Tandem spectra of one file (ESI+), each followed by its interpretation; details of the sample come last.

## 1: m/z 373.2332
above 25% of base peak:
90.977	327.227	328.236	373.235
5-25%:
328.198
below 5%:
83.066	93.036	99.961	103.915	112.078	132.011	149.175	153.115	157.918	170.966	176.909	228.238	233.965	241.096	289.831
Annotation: Unknown. Retention 7.7 min.

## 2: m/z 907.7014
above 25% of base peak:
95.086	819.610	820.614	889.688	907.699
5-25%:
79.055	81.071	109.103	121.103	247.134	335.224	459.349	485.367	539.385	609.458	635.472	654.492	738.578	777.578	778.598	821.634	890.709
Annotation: No confident match or formula. Retention 7.5 min.

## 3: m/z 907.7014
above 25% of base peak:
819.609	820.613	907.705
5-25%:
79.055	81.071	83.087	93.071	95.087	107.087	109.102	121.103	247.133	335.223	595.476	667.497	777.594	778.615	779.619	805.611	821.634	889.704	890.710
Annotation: Not annotated. Retention 7.6 min.

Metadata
Listed for the study as a whole: Homo sapiens, environmental samples
Instrument: Orbitrap (Q-Exactive)
Study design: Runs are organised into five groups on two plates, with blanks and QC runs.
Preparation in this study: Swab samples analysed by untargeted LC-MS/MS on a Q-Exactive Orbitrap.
Material: swab
Accession: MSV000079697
